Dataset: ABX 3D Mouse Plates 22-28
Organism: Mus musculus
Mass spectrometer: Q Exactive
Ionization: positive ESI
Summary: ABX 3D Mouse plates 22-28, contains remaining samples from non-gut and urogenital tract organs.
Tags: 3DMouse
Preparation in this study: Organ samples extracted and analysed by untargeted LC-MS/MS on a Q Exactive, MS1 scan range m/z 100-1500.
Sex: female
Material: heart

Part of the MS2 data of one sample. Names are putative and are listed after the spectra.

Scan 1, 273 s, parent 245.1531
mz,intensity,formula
84.9599,88,
93.0702,98,C7H9+ (C9H12O2 lost)
117.0698,148,C9H9+ (C7H12O2 lost)
119.0859,102,C9H11+ (C7H10O2 lost)
129.0695,95,C10H9+ (C6H12O2 lost)
131.0853,86,C10H11+ (C6H10O2 lost)
171.1170,102,C13H15+ (C3H6O2 lost)
185.0953,108,C13H13O+ (C3H8O lost)
189.1126,107,
199.1477,85,C15H19+ (CH2O2 lost)
226.2134,83,
227.1426,126,C16H19O+ (H2O lost)
240.9096,144,
245.1538,999,C16H21O2+ (precursor)
Scan 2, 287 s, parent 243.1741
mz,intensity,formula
64.0748,27,
67.0546,35,C5H7+ (C12H16O lost)
81.0700,56,C6H9+ (C11H14O lost)
131.0852,41,C10H11+ (C7H12O lost)
155.0847,36,C12H11+ (C5H12O lost)
169.1005,34,C13H13+ (C4H10O lost)
183.1162,63,C14H15+ (C3H8O lost)
185.1322,189,C14H17+ (C3H6O lost)
199.1483,42,C15H19+ (C2H4O lost)
201.1636,47,C15H21+ (C2H2O lost)
225.1637,77,C17H21+ (H2O lost)
243.1743,999,C17H23O+ (precursor)
Scan 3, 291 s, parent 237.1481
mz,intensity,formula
67.0545,70,C5H7+ (C9H14O3 lost)
81.0700,113,C6H9+ (C8H12O3 lost)
83.0493,83,C5H7O+ (C9H14O2 lost)
84.9596,53,
91.0544,59,C7H7+ (C7H14O3 lost)
109.0647,231,C7H9O+ (C7H12O2 lost)
119.0855,66,C9H11+ (C5H10O3 lost)
121.1008,52,C9H13+ (C5H8O3 lost)
135.0797,63,C9H11O+ (C5H10O2 lost)
191.1426,999,C13H19O+ (CH2O2 lost)
193.1585,115,C13H21O+ (CO2 lost)
201.1267,63,C14H17O+ (2 H2O lost)
219.1384,382,C14H19O2+ (H2O lost)
237.1462,471,C14H21O3+ (precursor)
Scan 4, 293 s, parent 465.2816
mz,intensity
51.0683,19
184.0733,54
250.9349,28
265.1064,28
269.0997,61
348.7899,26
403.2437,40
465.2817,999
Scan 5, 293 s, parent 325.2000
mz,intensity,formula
57.0340,416,C3H5O+
67.0545,214,C5H7+
97.0648,404,C6H9O+
97.1011,248,C7H13+
111.0801,320,C7H11O+
119.0857,218,C9H11+
123.0804,263,C8H11O+
125.0596,246,C7H9O2+
135.0802,216,C9H11O+ (C9H18O4 lost)
159.0804,502,C11H11O+ (C7H18O4 lost)
233.1538,555,C15H21O2+ (C3H8O3 lost)
271.1686,523,C18H23O2+ (3 H2O lost)
289.1788,999,C18H25O3+ (2 H2O lost)
307.1891,336,C18H27O4+ (H2O lost)
Scan 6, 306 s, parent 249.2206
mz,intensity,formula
67.0546,202,C5H7+ (C12H22O lost)
81.0700,369,C6H9+ (C11H20O lost)
95.0854,346,C7H11+ (C10H18O lost)
107.0854,159,C8H11+ (C9H18O lost)
109.0646,157,C7H9O+ (C10H20 lost)
109.1014,238,C8H13+ (C9H16O lost)
119.0851,161,C9H11+ (C8H18O lost)
121.1014,169,C9H13+ (C8H16O lost)
123.0804,210,C8H11O+ (C9H18 lost)
133.1010,175,C10H13+ (C7H16O lost)
137.0959,185,C9H13O+ (C8H16 lost)
231.2115,195,C17H27+ (H2O lost)
235.0916,229,
249.2212,999,C17H29O+ (precursor)
Scan 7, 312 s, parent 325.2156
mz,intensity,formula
81.0699,170,C6H9+
93.0698,98,C7H9+
95.0853,176,C7H11+
105.0699,76,C8H9+
121.1011,90,C9H13+
131.0852,206,C10H11+ (C12H18O2 lost)
143.0858,162,C11H11+ (C11H18O2 lost)
159.1171,84,C12H15+ (C10H14O2 lost)
169.1015,98,C13H13+ (C9H16O2 lost)
171.1169,84,C13H15+ (C9H14O2 lost)
183.1174,82,C14H15+ (C8H14O2 lost)
211.1481,82,C16H19+ (C6H10O2 lost)
307.2044,170,C22H27O+ (H2O lost)
325.2155,999,C22H29O2+ (precursor)
Scan 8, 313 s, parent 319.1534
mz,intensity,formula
93.0697,150,C7H9+
109.0645,175,C7H9O+
135.0804,696,C9H11O+ (C9H12O4 lost)
184.0726,147,C9H12O4+•
197.0805,999,C10H13O4+ (C8H10O lost)
205.0861,188,C12H13O3+ (C6H10O2 lost)
235.0964,399,C13H15O4+ (C5H8O lost)
237.1115,575,C13H17O4+ (C5H6O lost)
245.1165,291,C15H17O3+ (C3H6O2 lost)
259.0962,149,C15H15O4+ (C3H8O lost)
261.1118,363,C15H17O4+ (C3H6O lost)
291.1216,195,C16H19O5+ (C2H4 lost)
301.1425,155,C18H21O4+ (H2O lost)
319.1534,355,C18H23O5+ (precursor)

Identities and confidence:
1 (245.1531): Ion formula C16H21O2+; adduct and structure open.
2 (243.1741): Ion formula C17H23O+; adduct and structure open.
3 (237.1481): Ion C14H21O3+, likely [M+H]+ of C14H20O3; structure open.
4 (465.2816): No confident match or formula.
5 (325.2000): Best ion formula, uncertain: C18H29O5+. This ion alone may not settle the call.
6 (249.2206): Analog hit: FA 16:1 | [M+H-H2O]+ | delta +12.0000 | +C. Ion formula C17H29O+. The formula is firmer than the structure.
7 (325.2156): Ion formula C22H29O2+; adduct and structure open.
8 (319.1534): Ion C18H23O5+, likely [M+H]+ of C18H22O5; structure open.
